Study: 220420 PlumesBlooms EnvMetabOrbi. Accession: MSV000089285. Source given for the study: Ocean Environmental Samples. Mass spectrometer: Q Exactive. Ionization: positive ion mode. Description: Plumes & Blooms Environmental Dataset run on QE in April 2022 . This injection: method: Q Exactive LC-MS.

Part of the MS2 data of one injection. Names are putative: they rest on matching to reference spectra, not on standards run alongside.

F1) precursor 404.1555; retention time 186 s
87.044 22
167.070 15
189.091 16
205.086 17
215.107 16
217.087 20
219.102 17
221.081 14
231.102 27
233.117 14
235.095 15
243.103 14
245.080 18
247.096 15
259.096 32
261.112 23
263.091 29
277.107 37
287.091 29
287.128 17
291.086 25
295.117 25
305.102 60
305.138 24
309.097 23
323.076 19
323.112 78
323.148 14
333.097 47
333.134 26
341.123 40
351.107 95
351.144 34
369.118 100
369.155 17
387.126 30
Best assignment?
Ion C17H26NO10+, likely [M+NH4]+ of C17H22O10; structure open. Estimated probability 0.97.
Annotated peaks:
- 87.044 C4H7O2+
- 167.070 C9H11O3+
- 189.091 C12H13O2+
- 205.086 C12H13O3+
- 215.107 C14H15O2+
- 217.087 C13H13O3+
- 219.102 C13H15O3+
- 221.081 C12H13O4+
- 231.102 C14H15O3+
- 233.117 C14H17O3+
- 243.103 C15H15O3+
- 245.080 C14H13O4+
- 247.096 C14H15O4+
- 259.096 C15H15O4+
- 261.112 C15H17O4+
- 263.091 C14H15O5+
- 277.107 C15H17O5+
- 287.091 C16H15O5+
- 291.086 C15H15O6+
- 295.117 C15H19O6+
- 305.102 C16H17O6+ (CH9NO4 lost)
- 309.097 C15H17O7+ (C2H9NO3 lost)
- 323.076 C15H15O8+ (C2H11NO2 lost)
- 323.112 C16H19O7+ (CH7NO3 lost)
- 333.097 C17H17O7+ (H9NO3 lost)
- 341.123 C16H21O8+ (CH5NO2 lost)
- 351.107 C17H19O8+ (2 H2O + NH3 lost)
- 369.118 C17H21O9+ (H2O + NH3 lost)

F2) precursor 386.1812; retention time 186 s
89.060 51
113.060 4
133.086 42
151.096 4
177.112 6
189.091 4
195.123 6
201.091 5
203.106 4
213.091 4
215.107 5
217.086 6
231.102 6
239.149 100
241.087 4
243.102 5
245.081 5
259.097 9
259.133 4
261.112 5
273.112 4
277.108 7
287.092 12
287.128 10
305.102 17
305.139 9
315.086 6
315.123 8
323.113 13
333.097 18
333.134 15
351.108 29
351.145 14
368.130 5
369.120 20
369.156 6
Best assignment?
Ion C18H28NO8+, likely [M+NH4]+ of C18H24O8; structure open. Estimated probability 0.99.
Annotated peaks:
- 89.060 C4H9O2+
- 113.060 C6H9O2+
- 133.086 C6H13O3+
- 151.096 C6H15O4+
- 177.112 C8H17O4+
- 189.091 C12H13O2+
- 195.123 C8H19O5+
- 201.091 C13H13O2+
- 203.106 C13H15O2+
- 239.149 C10H23O6+
- 241.087 C15H13O3+
- 243.102 C15H15O3+
- 259.097 C15H15O4+
- 261.112 C15H17O4+
- 273.112 C16H17O4+
- 277.108 C15H17O5+
- 287.092 C16H15O5+ (C2H13NO3 lost)
- 287.128 C17H19O4+ (CH9NO4 lost)
- 305.102 C16H17O6+ (C2H11NO2 lost)
- 305.139 C17H21O5+ (CH7NO3 lost)
- 315.123 C18H19O5+ (H9NO3 lost)
- 323.113 C16H19O7+ (C2H9NO lost)
- 333.134 C18H21O6+ (2 H2O + NH3 lost)
- 351.145 C18H23O7+ (H2O + NH3 lost)

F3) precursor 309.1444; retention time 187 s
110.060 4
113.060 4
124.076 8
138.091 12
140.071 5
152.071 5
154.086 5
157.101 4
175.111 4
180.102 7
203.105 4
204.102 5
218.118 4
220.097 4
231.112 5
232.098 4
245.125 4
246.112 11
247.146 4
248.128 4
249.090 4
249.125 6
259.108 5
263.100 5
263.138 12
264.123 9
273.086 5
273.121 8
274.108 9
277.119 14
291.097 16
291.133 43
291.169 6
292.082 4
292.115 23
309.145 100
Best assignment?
The ion is C15H21N2O5+. Estimated probability 1.00.
Annotated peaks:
- 110.060 C6H8NO+
- 113.060 C6H9O2+
- 124.076 C7H10NO+
- 138.091 C8H12NO+
- 140.071 C7H10NO2+
- 152.071 C8H10NO2+
- 154.086 C8H12NO2+
- 157.101 C12H13+
- 175.111 C12H15O+
- 180.102 C10H14NO2+
- 204.102 C12H14NO2+
- 218.118 C13H16NO2+ (C2H5NO3 lost)
- 220.097 C12H14NO3+ (C3H7NO2 lost)
- 231.112 C13H15N2O2+ (C2H6O3 lost)
- 232.098 C13H14NO3+ (C2H7NO2 lost)
- 246.112 C14H16NO3+ (CH5NO2 lost)
- 248.128 C14H18NO3+ (CH3NO2 lost)
- 259.108 C14H15N2O3+ (CH6O2 lost)
- 263.138 C14H19N2O3+ (CH2O2 lost)
- 264.123 C14H18NO4+ (CH3NO lost)
- 274.108 C15H16NO4+ (H2O + NH3 lost)
- 277.119 C14H17N2O4+ (CH4O lost)
- 291.133 C15H19N2O4+ (H2O lost)
- 309.145 precursor

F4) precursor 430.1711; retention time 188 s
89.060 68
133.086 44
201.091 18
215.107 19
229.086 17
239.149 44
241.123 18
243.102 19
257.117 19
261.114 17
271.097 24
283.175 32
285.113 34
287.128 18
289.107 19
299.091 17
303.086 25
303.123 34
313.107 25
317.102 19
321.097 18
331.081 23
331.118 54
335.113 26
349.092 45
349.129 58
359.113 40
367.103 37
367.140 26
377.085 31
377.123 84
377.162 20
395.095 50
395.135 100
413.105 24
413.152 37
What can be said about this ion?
Ion C19H28NO10+, likely [M+NH4]+ of C19H24O10; structure open. Estimated probability 0.94.
Annotated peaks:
- 89.060 C4H9O2+
- 133.086 C6H13O3+
- 201.091 C13H13O2+
- 215.107 C14H15O2+
- 229.086 C14H13O3+
- 239.149 C10H23O6+
- 241.123 C16H17O2+
- 257.117 C16H17O3+
- 261.114 C18H15NO+•
- 271.097 C16H15O4+
- 285.113 C17H17O4+
- 287.128 C17H19O4+
- 289.107 C16H17O5+
- 299.091 C17H15O5+
- 303.086 C16H15O6+
- 303.123 C17H19O5+
- 313.107 C18H17O5+
- 317.102 C17H17O6+
- 321.097 C16H17O7+
- 331.081 C17H15O7+ (C2H13NO3 lost)
- 331.118 C18H19O6+ (CH9NO4 lost)
- 335.113 C17H19O7+ (C2H9NO3 lost)
- 349.092 C17H17O8+ (C2H11NO2 lost)
- 349.129 C18H21O7+ (CH7NO3 lost)
- 359.113 C19H19O7+ (H9NO3 lost)
- 367.103 C17H19O9+ (C2H9NO lost)
- 377.123 C19H21O8+ (2 H2O + NH3 lost)
- 395.135 C19H23O9+ (H2O + NH3 lost)

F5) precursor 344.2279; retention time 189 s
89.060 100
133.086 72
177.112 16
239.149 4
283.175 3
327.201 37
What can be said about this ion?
heptaethylene glycol, OCCOCCOCCOCCOCCOCCOCCO; C14H30O8, [M+NH4]+. No standard was run. Class: Organooxygen compounds. Estimated probability 0.96.
Annotated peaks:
- 89.060 C4H9O2+
- 133.086 C6H13O3+
- 177.112 C8H17O4+
- 327.201 C14H31O8+ (NH3 lost)
Possible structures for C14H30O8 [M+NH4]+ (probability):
- heptaethylene glycol, OCCOCCOCCOCCOCCOCCOCCO: 0.96
- something else: 0.04

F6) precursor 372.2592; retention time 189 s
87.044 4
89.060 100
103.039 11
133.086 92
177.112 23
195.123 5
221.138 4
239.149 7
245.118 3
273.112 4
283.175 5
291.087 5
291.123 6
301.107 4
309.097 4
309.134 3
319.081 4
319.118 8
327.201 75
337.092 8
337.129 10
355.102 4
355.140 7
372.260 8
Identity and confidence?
Ion C16H38NO8+, likely [M+NH4]+ of C16H34O8; structure open. Class: Organooxygen compounds. Estimated probability 0.95.
Annotated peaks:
- 87.044 C4H7O2+
- 89.060 C4H9O2+
- 103.039 C4H7O3+
- 133.086 C6H13O3+
- 177.112 C8H17O4+
- 195.123 C8H19O5+
- 239.149 C10H23O6+
- 283.175 C12H27O7+ (C4H11NO lost)
- 327.201 C14H31O8+ (C2H7N lost)
- 372.260 precursor
Possible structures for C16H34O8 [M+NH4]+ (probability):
- CCOCCOCCOCCOCCOCCOCCOCCO: 0.20
- something else: 0.80

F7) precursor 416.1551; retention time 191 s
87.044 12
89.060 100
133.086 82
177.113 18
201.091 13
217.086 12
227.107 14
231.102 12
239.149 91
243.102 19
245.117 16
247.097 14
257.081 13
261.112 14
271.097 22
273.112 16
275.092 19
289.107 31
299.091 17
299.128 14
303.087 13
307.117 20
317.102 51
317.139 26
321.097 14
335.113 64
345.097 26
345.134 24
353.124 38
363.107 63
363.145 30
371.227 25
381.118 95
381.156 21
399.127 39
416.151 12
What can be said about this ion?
Ion C18H26NO10+, likely [M+NH4]+ of C18H22O10; structure open. Estimated probability 0.99.
Annotated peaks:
- 87.044 C4H7O2+
- 89.060 C4H9O2+
- 133.086 C6H13O3+
- 177.113 C8H17O4+
- 201.091 C13H13O2+
- 217.086 C13H13O3+
- 227.107 C15H15O2+
- 231.102 C14H15O3+
- 243.102 C15H15O3+
- 245.117 C15H17O3+
- 247.097 C14H15O4+
- 257.081 C15H13O4+
- 261.112 C15H17O4+
- 271.097 C16H15O4+
- 273.112 C16H17O4+
- 275.092 C15H15O5+
- 289.107 C16H17O5+
- 299.091 C17H15O5+
- 303.087 C16H15O6+
- 307.117 C16H19O6+
- 317.102 C17H17O6+ (CH9NO4 lost)
- 321.097 C16H17O7+ (C2H9NO3 lost)
- 335.113 C17H19O7+ (CH7NO3 lost)
- 345.097 C18H17O7+ (H9NO3 lost)
- 353.124 C17H21O8+ (CH5NO2 lost)
- 363.107 C18H19O8+ (2 H2O + NH3 lost)
- 381.118 C18H21O9+ (H2O + NH3 lost)
- 416.151 precursor

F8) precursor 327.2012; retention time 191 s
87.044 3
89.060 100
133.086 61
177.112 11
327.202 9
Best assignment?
The ion is C14H31O8+. Class: Organooxygen compounds. Estimated probability 1.00.
Annotated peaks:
- 89.060 C4H9O2+
- 133.086 C6H13O3+
- 177.112 C8H17O4+
- 327.202 precursor

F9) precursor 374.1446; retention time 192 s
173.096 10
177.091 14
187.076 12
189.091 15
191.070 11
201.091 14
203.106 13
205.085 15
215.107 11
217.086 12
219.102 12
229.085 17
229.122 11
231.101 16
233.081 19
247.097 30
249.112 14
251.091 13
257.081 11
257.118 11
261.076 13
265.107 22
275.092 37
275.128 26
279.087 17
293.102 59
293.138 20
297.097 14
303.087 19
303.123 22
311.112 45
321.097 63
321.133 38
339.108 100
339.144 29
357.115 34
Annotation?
Ion C16H24NO9+, likely [M+NH4]+ of C16H20O9; structure open. Estimated probability 0.99.
Annotated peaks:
- 173.096 C12H13O+
- 177.091 C11H13O2+
- 187.076 C12H11O2+
- 189.091 C12H13O2+
- 191.070 C11H11O3+
- 201.091 C13H13O2+
- 203.106 C13H15O2+
- 205.085 C12H13O3+
- 215.107 C14H15O2+
- 217.086 C13H13O3+
- 219.102 C13H15O3+
- 229.085 C14H13O3+
- 229.122 C15H17O2+
- 231.101 C14H15O3+
- 233.081 C13H13O4+
- 247.097 C14H15O4+
- 249.112 C14H17O4+
- 251.091 C13H15O5+
- 257.081 C15H13O4+
- 261.076 C14H13O5+
- 265.107 C14H17O5+
- 275.092 C15H15O5+ (CH9NO4 lost)
- 279.087 C14H15O6+ (C2H9NO3 lost)
- 293.102 C15H17O6+ (CH7NO3 lost)
- 297.097 C14H17O7+ (C2H7NO2 lost)
- 303.087 C16H15O6+ (H9NO3 lost)
- 311.112 C15H19O7+ (CH5NO2 lost)
- 321.097 C16H17O7+ (2 H2O + NH3 lost)
- 339.108 C16H19O8+ (H2O + NH3 lost)

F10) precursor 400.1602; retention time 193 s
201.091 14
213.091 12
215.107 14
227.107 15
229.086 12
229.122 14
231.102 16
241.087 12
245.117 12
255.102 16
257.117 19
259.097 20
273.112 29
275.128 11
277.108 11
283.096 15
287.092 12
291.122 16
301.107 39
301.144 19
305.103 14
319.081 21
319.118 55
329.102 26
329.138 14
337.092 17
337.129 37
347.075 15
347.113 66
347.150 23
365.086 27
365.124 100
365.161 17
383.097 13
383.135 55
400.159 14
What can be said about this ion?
Ion C18H26NO9+, likely [M+NH4]+ of C18H22O9; structure open. Estimated probability 0.98.
Annotated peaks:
- 201.091 C13H13O2+
- 213.091 C14H13O2+
- 215.107 C14H15O2+
- 227.107 C15H15O2+
- 229.122 C15H17O2+
- 231.102 C14H15O3+
- 241.087 C15H13O3+
- 245.117 C15H17O3+
- 255.102 C16H15O3+
- 257.117 C16H17O3+
- 259.097 C15H15O4+
- 273.112 C16H17O4+
- 275.128 C16H19O4+
- 277.108 C15H17O5+
- 283.096 C17H15O4+
- 287.092 C16H15O5+
- 291.122 C16H19O5+
- 301.107 C17H17O5+ (CH9NO4 lost)
- 305.103 C16H17O6+ (C2H9NO3 lost)
- 319.081 C16H15O7+ (C2H11NO2 lost)
- 319.118 C17H19O6+ (CH7NO3 lost)
- 329.102 C18H17O6+ (H9NO3 lost)
- 337.092 C16H17O8+ (C2H9NO lost)
- 337.129 C17H21O7+ (CH5NO2 lost)
- 347.113 C18H19O7+ (2 H2O + NH3 lost)
- 365.124 C18H21O8+ (H2O + NH3 lost)
- 400.159 precursor

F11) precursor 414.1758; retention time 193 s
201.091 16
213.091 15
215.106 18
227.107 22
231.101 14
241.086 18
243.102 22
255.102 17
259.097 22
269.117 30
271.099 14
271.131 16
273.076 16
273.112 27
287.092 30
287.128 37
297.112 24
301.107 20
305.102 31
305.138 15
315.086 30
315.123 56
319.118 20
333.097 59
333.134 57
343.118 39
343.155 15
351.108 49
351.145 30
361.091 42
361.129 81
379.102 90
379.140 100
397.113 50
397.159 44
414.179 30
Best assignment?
Ion C19H28NO9+, likely [M+NH4]+ of C19H24O9; structure open. Estimated probability 0.98.
Annotated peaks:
- 201.091 C13H13O2+
- 213.091 C14H13O2+
- 215.106 C14H15O2+
- 227.107 C15H15O2+
- 255.102 C16H15O3+
- 269.117 C17H17O3+
- 273.112 C16H17O4+
- 287.092 C16H15O5+
- 287.128 C17H19O4+
- 297.112 C18H17O4+
- 301.107 C17H17O5+
- 305.102 C16H17O6+
- 305.138 C17H21O5+
- 315.086 C17H15O6+ (C2H13NO3 lost)
- 315.123 C18H19O5+ (CH9NO4 lost)
- 319.118 C17H19O6+ (C2H9NO3 lost)
- 333.097 C17H17O7+ (C2H11NO2 lost)
- 333.134 C18H21O6+ (CH7NO3 lost)
- 343.118 C19H19O6+ (H9NO3 lost)
- 351.108 C17H19O8+ (C2H9NO lost)
- 361.129 C19H21O7+ (2 H2O + NH3 lost)
- 379.140 C19H23O8+ (H2O + NH3 lost)
- 414.179 precursor

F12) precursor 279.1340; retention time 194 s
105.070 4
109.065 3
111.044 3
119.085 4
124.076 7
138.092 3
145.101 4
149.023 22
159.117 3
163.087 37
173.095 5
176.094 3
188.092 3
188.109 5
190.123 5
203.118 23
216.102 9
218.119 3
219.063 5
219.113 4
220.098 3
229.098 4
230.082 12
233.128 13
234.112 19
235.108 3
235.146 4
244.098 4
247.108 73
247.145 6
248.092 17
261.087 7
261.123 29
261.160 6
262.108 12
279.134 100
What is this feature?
The ion is C14H19N2O4+. Estimated probability 0.91.
Annotated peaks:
- 105.070 C8H9+
- 111.044 C6H7O2+
- 119.085 C9H11+
- 124.076 C7H10NO+
- 138.092 C8H12NO+
- 145.101 C11H13+
- 149.023 C8H5O3+
- 163.087 C9H11N2O+
- 173.095 C12H13O+
- 188.092 C8H14NO4+ (C6H5N lost)
- 190.123 C12H16NO+ (C2H3NO3 lost)
- 203.118 C12H15N2O+ (C2H4O3 lost)
- 216.102 C13H14NO2+ (CH5NO2 lost)
- 219.113 C12H15N2O2+ (C2H4O2 lost)
- 229.098 C13H13N2O2+ (CH6O2 lost)
- 230.082 C13H12NO3+ (CH7NO lost)
- 233.128 C13H17N2O2+ (CH2O2 lost)
- 234.112 C13H16NO3+ (CH3NO lost)
- 244.098 C14H14NO3+ (H2O + NH3 lost)
- 247.108 C13H15N2O3+ (CH4O lost)
- 248.092 C13H14NO4+ (CH5N lost)
- 261.123 C14H17N2O3+ (H2O lost)
- 262.108 C14H16NO4+ (NH3 lost)
- 279.134 precursor

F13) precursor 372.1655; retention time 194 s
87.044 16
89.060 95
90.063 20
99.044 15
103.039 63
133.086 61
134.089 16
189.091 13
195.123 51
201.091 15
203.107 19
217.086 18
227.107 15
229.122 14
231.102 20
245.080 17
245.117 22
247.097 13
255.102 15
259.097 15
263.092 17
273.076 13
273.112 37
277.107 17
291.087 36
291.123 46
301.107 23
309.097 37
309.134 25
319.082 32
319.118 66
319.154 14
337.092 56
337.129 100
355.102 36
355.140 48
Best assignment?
Ion C17H26NO8+, likely [M+NH4]+ of C17H22O8; structure open. Estimated probability 0.97.
Annotated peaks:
- 87.044 C4H7O2+
- 89.060 C4H9O2+
- 99.044 C5H7O2+
- 103.039 C4H7O3+
- 133.086 C6H13O3+
- 189.091 C12H13O2+
- 195.123 C8H19O5+
- 201.091 C13H13O2+
- 203.107 C13H15O2+
- 227.107 C15H15O2+
- 229.122 C15H17O2+
- 231.102 C14H15O3+
- 245.080 C14H13O4+
- 245.117 C15H17O3+
- 247.097 C14H15O4+
- 255.102 C16H15O3+
- 259.097 C15H15O4+
- 263.092 C14H15O5+
- 273.076 C15H13O5+ (C2H13NO3 lost)
- 273.112 C16H17O4+ (CH9NO4 lost)
- 277.107 C15H17O5+ (C2H9NO3 lost)
- 291.087 C15H15O6+ (C2H11NO2 lost)
- 291.123 C16H19O5+ (CH7NO3 lost)
- 301.107 C17H17O5+ (H9NO3 lost)
- 309.097 C15H17O7+ (C2H9NO lost)
- 309.134 C16H21O6+ (CH5NO2 lost)
- 319.118 C17H19O6+ (2 H2O + NH3 lost)
- 337.129 C17H21O7+ (H2O + NH3 lost)
- 355.140 C17H23O8+ (NH3 lost)

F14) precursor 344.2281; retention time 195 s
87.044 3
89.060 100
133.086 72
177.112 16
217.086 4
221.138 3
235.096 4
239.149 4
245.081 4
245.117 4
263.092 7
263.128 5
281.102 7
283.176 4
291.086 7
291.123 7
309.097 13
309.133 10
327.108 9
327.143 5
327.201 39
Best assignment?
heptaethylene glycol, OCCOCCOCCOCCOCCOCCOCCO or a close isomer (C14H30O8, [M+NH4]+). Estimated probability 0.90.
Annotated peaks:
- 89.060 C4H9O2+
- 133.086 C6H13O3+
- 177.112 C8H17O4+
- 327.201 C14H31O8+ (NH3 lost)
Possible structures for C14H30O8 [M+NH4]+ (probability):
- heptaethylene glycol, OCCOCCOCCOCCOCCOCCOCCO: 0.15
- something else: 0.85

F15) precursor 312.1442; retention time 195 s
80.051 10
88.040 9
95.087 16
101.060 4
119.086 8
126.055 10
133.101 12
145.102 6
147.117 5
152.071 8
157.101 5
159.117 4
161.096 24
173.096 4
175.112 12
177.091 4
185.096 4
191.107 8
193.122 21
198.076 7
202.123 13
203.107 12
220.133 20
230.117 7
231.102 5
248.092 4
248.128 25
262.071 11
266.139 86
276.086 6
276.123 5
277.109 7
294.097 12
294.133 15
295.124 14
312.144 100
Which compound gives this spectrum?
Putatively 3-Pyrrolidineacetic acid, 2-carboxy-4-[(1Z,3E,5R)-5-carboxy-1-methyl-1,3-hexadien-1-yl]-, (2S,3S,4S)- (C15H21NO6, [M+H]+): CC(=CC=CC(C)C(=O)O)C1CNC(C(=O)O)C1CC(=O)O. Class: Organic acids and derivatives > Carboxylic acids and derivatives.
Annotated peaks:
- 119.086 C9H11+
- 126.055 C6H8NO2+
- 133.101 C10H13+
- 145.102 C11H13+
- 147.117 C11H15+
- 152.071 C8H10NO2+
- 157.101 C12H13+
- 159.117 C12H15+
- 161.096 C11H13O+
- 173.096 C12H13O+
- 175.112 C12H15O+
- 177.091 C11H13O2+
- 185.096 C13H13O+
- 191.107 C12H15O2+
- 193.122 C12H17O2+
- 198.076 C9H12NO4+
- 202.123 C13H16NO+
- 203.107 C13H15O2+
- 220.133 C13H18NO2+ (C2H4O4 lost)
- 230.117 C14H16NO2+ (CH6O4 lost)
- 231.102 C14H15O3+ (CH7NO3 lost)
- 248.128 C14H18NO3+ (CH2O2 + H2O lost)
- 266.139 C14H20NO4+ (CH2O2 lost)
- 276.123 C15H18NO4+ (2 H2O lost)
- 294.133 C15H20NO5+ (H2O lost)
- 312.144 precursor

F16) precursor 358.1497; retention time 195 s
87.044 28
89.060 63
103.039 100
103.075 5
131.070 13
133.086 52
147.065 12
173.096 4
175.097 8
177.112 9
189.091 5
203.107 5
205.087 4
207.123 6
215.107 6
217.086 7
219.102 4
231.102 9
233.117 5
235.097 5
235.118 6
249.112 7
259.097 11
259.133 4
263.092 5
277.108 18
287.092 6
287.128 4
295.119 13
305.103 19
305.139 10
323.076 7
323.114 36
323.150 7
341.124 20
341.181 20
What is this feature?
Ion C16H24NO8+, likely [M+NH4]+ of C16H20O8; structure open. Estimated probability 0.99.
Annotated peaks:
- 87.044 C4H7O2+
- 89.060 C4H9O2+
- 103.039 C4H7O3+
- 103.075 C5H11O2+
- 131.070 C6H11O3+
- 133.086 C6H13O3+
- 147.065 C6H11O4+
- 173.096 C12H13O+
- 175.097 C8H15O4+
- 177.112 C8H17O4+
- 189.091 C12H13O2+
- 203.107 C13H15O2+
- 205.087 C12H13O3+
- 207.123 C9H19O5+
- 215.107 C14H15O2+
- 217.086 C13H13O3+
- 219.102 C13H15O3+
- 231.102 C14H15O3+
- 233.117 C14H17O3+
- 235.097 C13H15O4+
- 235.118 C10H19O6+
- 249.112 C14H17O4+
- 259.097 C15H15O4+ (CH9NO4 lost)
- 263.092 C14H15O5+ (C2H9NO3 lost)
- 277.108 C15H17O5+ (CH7NO3 lost)
- 287.092 C16H15O5+ (H9NO3 lost)
- 305.103 C16H17O6+ (2 H2O + NH3 lost)
- 323.114 C16H19O7+ (H2O + NH3 lost)
- 341.124 C16H21O8+ (NH3 lost)

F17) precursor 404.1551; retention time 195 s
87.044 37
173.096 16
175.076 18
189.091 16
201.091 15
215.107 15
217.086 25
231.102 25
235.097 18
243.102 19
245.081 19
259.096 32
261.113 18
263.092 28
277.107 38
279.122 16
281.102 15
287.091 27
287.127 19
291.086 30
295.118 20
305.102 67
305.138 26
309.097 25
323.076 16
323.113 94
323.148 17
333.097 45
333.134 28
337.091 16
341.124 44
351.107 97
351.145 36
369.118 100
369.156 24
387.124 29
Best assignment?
Ion C17H26NO10+, likely [M+NH4]+ of C17H22O10; structure open. Estimated probability 0.96.
Annotated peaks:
- 87.044 C4H7O2+
- 173.096 C12H13O+
- 175.076 C11H11O2+
- 189.091 C12H13O2+
- 201.091 C13H13O2+
- 215.107 C14H15O2+
- 217.086 C13H13O3+
- 231.102 C14H15O3+
- 235.097 C13H15O4+
- 243.102 C15H15O3+
- 245.081 C14H13O4+
- 259.096 C15H15O4+
- 261.113 C15H17O4+
- 263.092 C14H15O5+
- 277.107 C15H17O5+
- 279.122 C15H19O5+
- 281.102 C14H17O6+
- 287.091 C16H15O5+
- 291.086 C15H15O6+
- 295.118 C15H19O6+
- 305.102 C16H17O6+ (CH9NO4 lost)
- 309.097 C15H17O7+ (C2H9NO3 lost)
- 323.076 C15H15O8+ (C2H11NO2 lost)
- 323.113 C16H19O7+ (CH7NO3 lost)
- 333.097 C17H17O7+ (H9NO3 lost)
- 337.091 C16H17O8+ (CH9NO2 lost)
- 341.124 C16H21O8+ (CH5NO2 lost)
- 351.107 C17H19O8+ (2 H2O + NH3 lost)
- 369.118 C17H21O9+ (H2O + NH3 lost)

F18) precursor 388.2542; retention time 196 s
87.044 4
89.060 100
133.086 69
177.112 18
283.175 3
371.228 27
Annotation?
Octaethylene glycol, OCCOCCOCCOCCOCCOCCOCCOCCO; C16H34O9, [M+NH4]+. No standard was run. Class: Organooxygen compounds. Estimated probability 0.91.
Annotated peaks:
- 87.044 C4H7O2+
- 89.060 C4H9O2+
- 133.086 C6H13O3+
- 177.112 C8H17O4+
- 371.228 C16H35O9+ (NH3 lost)
Possible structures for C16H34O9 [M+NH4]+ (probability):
- Octaethylene glycol, OCCOCCOCCOCCOCCOCCOCCOCCO: 0.91
- something else: 0.09
